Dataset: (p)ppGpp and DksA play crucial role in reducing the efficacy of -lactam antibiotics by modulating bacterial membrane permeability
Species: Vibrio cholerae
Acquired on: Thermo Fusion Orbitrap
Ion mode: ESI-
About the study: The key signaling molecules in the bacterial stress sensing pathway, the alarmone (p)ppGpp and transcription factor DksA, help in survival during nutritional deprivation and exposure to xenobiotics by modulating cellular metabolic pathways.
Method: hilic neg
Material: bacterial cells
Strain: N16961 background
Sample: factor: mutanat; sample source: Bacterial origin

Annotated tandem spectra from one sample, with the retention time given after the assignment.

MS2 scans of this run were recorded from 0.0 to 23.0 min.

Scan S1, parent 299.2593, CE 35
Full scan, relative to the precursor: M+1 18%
STRONG	253.2169 [C16H29O2- loss of C2H6O]
MEDIUM	253.2527 [C17H33O- loss of CH2O2] 299.2588 [precursor]
WEAK	59.0135 [C2H3O2-] 223.0281 254.2204 256.2360
Call: Composition C18H35O3-; not identified further. Likely class: Fatty Acyls. RT 63 s.

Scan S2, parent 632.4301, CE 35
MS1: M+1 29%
STRONG	199.1698 [C12H23O2-] 225.1856 [C14H25O2-] 253.2169 [C16H29O2-]
MEDIUM	227.2014 [C14H27O2-] 632.4317 [precursor]
WEAK	78.9586 [O3P-] 127.8831 140.0111 [C2H7NO4P-] 184.0955 267.7318
Call: phosphatidylethanolamine; PE 28:1; C33H64NO8P; [M-H]-. RT 83 s.

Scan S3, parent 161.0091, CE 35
STRONG	71.0135 [C3H3O2- loss of C2H2O4] 99.0084 [C4H3O3- loss of CH2O3]
WEAK	74.0076 95.8812
Call: Composition C5H5O6-; not identified further. RT 106 s.

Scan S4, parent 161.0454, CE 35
STRONG	59.0134 [C2H3O2- loss of C4H6O3] 71.0135 [C3H3O2- loss of C3H6O3] 97.8628 99.0083 [C4H3O3- loss of C2H6O2] 104.0839
Call: Composition C6H9O5-; not identified further. RT 148 s.

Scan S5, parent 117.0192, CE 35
STRONG	73.0291 [C3H5O2- loss of CO2] 99.9254
MEDIUM	59.0135 [C2H3O2- loss of C2H2O2] 75.0082 [C2H3O3- loss of C2H2O] 117.0188 [precursor]
WEAK	83.9094 94.8985 99.0082 [C4H3O3- loss of H2O]
Call: Composition C4H5O4-; not identified further. RT 136 s.

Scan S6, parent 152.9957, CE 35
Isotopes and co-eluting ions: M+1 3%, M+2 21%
STRONG	78.9587 [O3P- loss of C3H6O2]
MEDIUM	152.9955 [precursor]
WEAK	51.0281 59.0133 [C2H3O2- loss of CH3O3P] 74.9781
Call: Composition C3H6O5P-; not identified further. RT 173 s.

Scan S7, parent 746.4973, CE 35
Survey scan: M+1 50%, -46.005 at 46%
STRONG	253.2169 [C16H29O2-] 255.2327 [C16H31O2-]
MEDIUM	78.9587 [O3P-] 152.9954 [C3H6O5P-] 254.2204 281.2483 [C18H33O2-] 391.2253 [C19H36O6P-] 409.2354 [C19H38O7P-] 645.4495 [C35H66O8P- loss of C4H7NO2] 746.5005 [precursor]
Call: Composition C39H73NO10P-; not identified further. Likely class: Glycerophospholipids. RT 77 s.

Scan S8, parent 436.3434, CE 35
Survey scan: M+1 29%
STRONG	59.0135 [C2H3O2-]
Call: Composition C26H46NO4-; not identified further. RT 176 s.

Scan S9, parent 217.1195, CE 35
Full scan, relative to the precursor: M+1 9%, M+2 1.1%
STRONG	187.1083 [C8H15N2O3- loss of CH2O]
MEDIUM	59.0134 [C2H3O2- loss of C7H14N2O2] 74.0244 [C2H4NO2- loss of C7H13NO2] 88.0398 [C3H6NO2- loss of C6H11NO2] 130.0867 [C6H12NO2- loss of C3H5NO2] 143.1186 [C7H15N2O- loss of C2H2O3] 146.0818 [C6H12NO3- loss of C3H5NO] 155.1183 [C8H15N2O- loss of CH2O3] 173.0925 [C7H13N2O3- loss of C2H4O] 217.1190 [precursor]
Call: C9H17N2O4-; most likely C9H18N2O4 as [M-H]-. No structure assigned. RT 174 s.
Possible structures for C9H18N2O4 [M-H]- (probability): Leu-Ser, CC(C)CC(N)C(=O)NC(CO)C(=O)O: 0.16 | isoleucylserine, CCC(C)C(N)C(=O)NC(CO)C(=O)O: 0.11 | none of these: 0.73

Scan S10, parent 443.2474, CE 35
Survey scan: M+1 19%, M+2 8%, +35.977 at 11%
STRONG	359.1531 [C17H27O6S- loss of C6H12]
MEDIUM	360.1548 427.2156 [C22H35O6S- loss of CH4]
WEAK	68.9954 112.9852 159.0843 428.2175 443.2470 [precursor]
Call: C23H39O6S- fits the precursor and fragments; [M-H]- of C23H40O6S. Structure not assigned. RT 64 s.

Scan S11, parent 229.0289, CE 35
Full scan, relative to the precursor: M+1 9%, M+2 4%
STRONG	57.9753 [CNS- loss of C7H9NO4] 74.0244 [C2H4NO2- loss of C6H5NO2S] 109.0404 [C5H5N2O- loss of C3H4O3S]
MEDIUM	59.0133 [C2H3O2- loss of C6H6N2O2S] 97.0402 [C4H5N2O- loss of C4H4O3S] 100.0034 [C3H2NO3- loss of C5H7NOS] 142.0199 [C5H6N2OS-•] 143.0277 [C5H7N2OS- loss of C3H2O3] 151.0508 [C7H7N2O2- loss of CH2O2S] 186.0102 [C6H6N2O3S-•]
Call: C8H9N2O4S-; most likely C8H10N2O4S as [M-H]-. No structure assigned. Likely class: Carboxylic acids and derivatives. RT 81 s.

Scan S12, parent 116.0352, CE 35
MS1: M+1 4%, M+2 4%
STRONG	59.0135 [C2H3O2- loss of C2H3NO] 98.0241 [C4H4NO2- loss of H2O]
MEDIUM	68.9133 72.0450 [C3H6NO- loss of CO2] 74.0243 [C2H4NO2- loss of C2H2O] 103.1128
Call: Composition C4H6NO3-; not identified further. RT 175 s.

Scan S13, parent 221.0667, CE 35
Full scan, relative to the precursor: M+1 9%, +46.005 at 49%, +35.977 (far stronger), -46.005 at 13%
STRONG	59.0135 [C2H3O2- loss of C6H10O5]
MEDIUM	71.0134 [C3H3O2- loss of C5H10O5] 73.0291 [C3H5O2- loss of C5H8O5] 101.0240 [C4H5O3- loss of C4H8O4] 113.0238 [C5H5O3- loss of C3H8O4] 145.0499 [C6H9O4- loss of C2H4O3] 149.9801 149.9906
WEAK	52.9649 150.0146
Call: Composition C8H13O7-; not identified further. RT 147 s.

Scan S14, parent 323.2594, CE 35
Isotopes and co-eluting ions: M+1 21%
STRONG	279.2690 [C19H35O- loss of CO2]
WEAK	223.2063 261.2584 [C19H33- loss of CH2O3] 280.2723
Call: C20H35O3-; most likely C20H36O3 as [M-H]-. No structure assigned. RT 63 s.

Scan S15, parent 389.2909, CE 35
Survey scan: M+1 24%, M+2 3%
STRONG	59.0135 [C2H3O2-]
WEAK	61.9879
Call: Composition C21H41O6-; not identified further. RT 76 s.

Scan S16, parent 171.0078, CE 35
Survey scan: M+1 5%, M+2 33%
STRONG	92.0250 [C4H2N3- loss of CH2ClNO] 135.0308 [C5H3N4O- loss of HCl]
WEAK	50.9803 58.8988 65.0140 [C3HN2- loss of C2H3ClN2O] 68.9632 89.0239 113.0236 134.0469
Call: Composition C5H4ClN4O-; not identified further. RT 146 s.
Possible structures for C5H4N4O [M+Cl]- (probability): Hypoxanthine, Oc1ncnc2nc[nH]c12: 0.30 | none of these: 0.70

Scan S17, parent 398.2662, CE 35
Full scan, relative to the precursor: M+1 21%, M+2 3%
STRONG	59.0135 [C2H3O2-] 338.2446 [C18H32N3O3- loss of C2H4O2]
WEAK	112.0762 [C6H10NO-] 128.0170 129.1028 130.0868 [C6H12NO2-] 224.1765 [C12H22N3O- loss of C8H14O4] 225.1605 [C12H21N2O2- loss of C8H15NO3] 320.2337 [C18H30N3O2- loss of C2H6O3] 339.2471
Call: Tentative composition C20H36N3O5-. RT 84 s.

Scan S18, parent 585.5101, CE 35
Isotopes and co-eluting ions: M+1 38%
STRONG	227.2013 [C14H27O2-] 255.2327 [C16H31O2-]
WEAK	159.0843 228.2047 254.2203 256.2359
Call: Precursor ion composition C35H69O6-; no structure assigned. RT 67 s.

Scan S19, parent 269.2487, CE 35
STRONG	59.0135 [C2H3O2-]
MEDIUM	269.2482 [precursor]
WEAK	72.9928 227.2015
Call: Composition C17H33O2-; not identified further. RT 65 s.

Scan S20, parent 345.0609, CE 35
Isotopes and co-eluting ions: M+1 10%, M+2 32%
STRONG	135.0307 [C5H3N4O-] 177.0414 [C7H5N4O2- loss of C5H9ClO4]
MEDIUM	149.0465 [C6H5N4O- loss of C6H9ClO5] 267.0728 [C10H11N4O5- loss of C2H3ClO] 309.0839 [C12H13N4O6- loss of HCl]
WEAK	51.0650 106.0404 [C5H4N3-] 149.9977 231.0517 [C10H7N4O3- loss of C2H7ClO3] 249.0627 [C10H9N4O4- loss of C2H5ClO2]
Call: C12H14ClN4O6-; most likely C12H14N4O6 as [M+Cl]-. No structure assigned. RT 100 s.
Possible structures for C12H14N4O6 [M+Cl]- (probability): CC(=O)OCC1OC(n2cnc3c(=O)[nH]cnc32)C(O)C1O: 0.10 | none of these: 0.90

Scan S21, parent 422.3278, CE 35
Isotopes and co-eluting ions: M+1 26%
STRONG	59.0135 [C2H3O2-]
MEDIUM	225.1857 [C14H25O2- loss of C11H19NO2]
WEAK	78.9585 140.0111
Call: C25H44NO4- fits the precursor and fragments; [M-H]- of C25H45NO4. Structure not assigned. RT 81 s.

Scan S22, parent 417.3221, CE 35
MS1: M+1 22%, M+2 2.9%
STRONG	59.0136 [C2H3O2-]
WEAK	374.2445
Call: Composition C23H45O6-; not identified further. RT 65 s.

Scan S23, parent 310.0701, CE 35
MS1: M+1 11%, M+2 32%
STRONG	89.0240 [C3H5O3-] 274.0928 [C11H16NO7- loss of HCl]
WEAK	58.0294 71.0133 [C3H3O2-] 100.0401 [C4H6NO2-] 112.0397 142.0504 202.0713 232.0825 [C9H14NO6- loss of C2H3ClO] 275.0958
Call: C11H17ClNO7-; most likely C11H17NO7 as [M+Cl]-. No structure assigned. RT 164 s.
Possible structures for C11H17NO7 [M+Cl]- (probability): CC(O)=NC1C2OCC(O2)C(O)C1OC(C)C(=O)O: 0.48 | CC(=O)NC1C2COC(O2)C(O)C1OC(C)C(=O)O: 0.03 | none of these: 0.49

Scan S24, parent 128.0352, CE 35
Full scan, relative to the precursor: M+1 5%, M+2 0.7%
STRONG	128.0349 [precursor]
WEAK	56.9521 82.0294 [C4H4NO- loss of CH2O2] 84.0450 [C4H6NO- loss of CO2]
Call: Composition C5H6NO3-; not identified further. May be an in-source fragment. RT 172 s.

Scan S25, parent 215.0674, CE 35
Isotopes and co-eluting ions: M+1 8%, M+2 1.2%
STRONG	82.0295 [C4H4NO- loss of C4H7NO4] 141.0665 [C6H9N2O2- loss of C2H2O3] 153.0664 [C7H9N2O2- loss of CH2O3] 185.0564 [C7H9N2O4- loss of CH2O]
MEDIUM	84.0451 [C4H6NO- loss of C4H5NO4] 85.0403 [C3H5N2O- loss of C5H6O4] 113.0352 [C4H5N2O2- loss of C4H6O3] 128.0349 [C5H6NO3- loss of C3H5NO2] 215.0670 [precursor]
WEAK	112.0273
Call: Composition C8H11N2O5-; not identified further. Likely class: Carboxylic acids and derivatives. RT 177 s.

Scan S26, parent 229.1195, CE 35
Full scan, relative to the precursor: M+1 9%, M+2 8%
STRONG	98.0244 [C4H4NO2- loss of C6H13NO2]
MEDIUM	141.0665 [C6H9N2O2- loss of C4H8O2] 185.0562 [C7H9N2O4- loss of C3H8] 211.1078 [C10H15N2O3- loss of H2O]
WEAK	61.9879 72.0451 [C3H6NO- loss of C7H11NO3] 82.9884 85.0404 [C3H5N2O- loss of C7H12O3] 124.0404 [C6H6NO2- loss of C4H11NO2] 128.0348 [C5H6NO3- loss of C5H11NO]
Call: C10H17N2O4-; most likely C10H18N2O4 as [M-H]-. No structure assigned. RT 175 s.
Possible structures for C10H18N2O4 [M-H]- (probability): CC(=O)NCCCCNC(=O)CCC(=O)O (in silico): 0.07 | 4-[2-(2-methylpropanoylamino)ethylamino]-4-oxobutanoic acid, CC(C)C(=O)NCCNC(=O)CCC(=O)O: 0.06 | 4-[2-(butanoylamino)ethylamino]-4-oxobutanoic acid, CCCC(=O)NCCNC(=O)CCC(=O)O: 0.05 | none of these: 0.82

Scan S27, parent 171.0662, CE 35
STRONG	127.0760 [C7H11O2- loss of CO2]
MEDIUM	83.0498 [C5H7O- loss of C3H4O3] 109.0289 [C6H5O2- loss of C2H6O2] 127.0397 [C6H7O3- loss of C2H4O] 171.0660 [precursor]
WEAK	50.9314 73.8928 81.0341 [C5H5O- loss of C3H6O3]
Call: C8H11O4-; most likely C8H12O4 as [M-H]-. No structure assigned. RT 175 s.

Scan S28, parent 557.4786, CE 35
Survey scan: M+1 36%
STRONG	227.2013 [C14H27O2-]
WEAK	228.2047 255.2328
Call: Tentative composition C33H65O6-. Another ion of the same compound would help confirm this. RT 68 s.

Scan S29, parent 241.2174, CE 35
STRONG	59.0135 [C2H3O2- loss of C13H26]
MEDIUM	223.0279 225.0243 241.2169 [precursor]
WEAK	74.9905 76.9870 91.0218 93.0008 149.0092 224.0282
Call: C15H29O2-; most likely C15H30O2 as [M-H]-. No structure assigned. Likely class: Fatty Acyls. RT 68 s.
Possible structures for C15H30O2 [M-H]- (probability): Methyl tetradecanoate, CCCCCCCCCCCCCC(=O)OC: 0.20 | Isopropyl dodecanoate, CCCCCCCCCCCC(=O)OC(C)C: 0.15 | propionyl dodecanoate, CCCCCCCCCCCC(=O)OCCC: 0.09 | Tridecyl acetate, CCCCCCCCCCCCCOC(C)=O: 0.08 | 10-methyldodecyl acetate, CCC(C)CCCCCCCCCOC(C)=O: 0.05 | none of these: 0.43

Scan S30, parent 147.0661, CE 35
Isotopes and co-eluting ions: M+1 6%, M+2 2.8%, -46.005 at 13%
STRONG	71.0499 [C4H7O- loss of C2H4O3]
MEDIUM	59.0135 [C2H3O2- loss of C4H8O2] 147.0659 [precursor]
WEAK	61.9879 99.0447 129.0552
Call: Composition C6H11O4-; not identified further. RT 87 s.
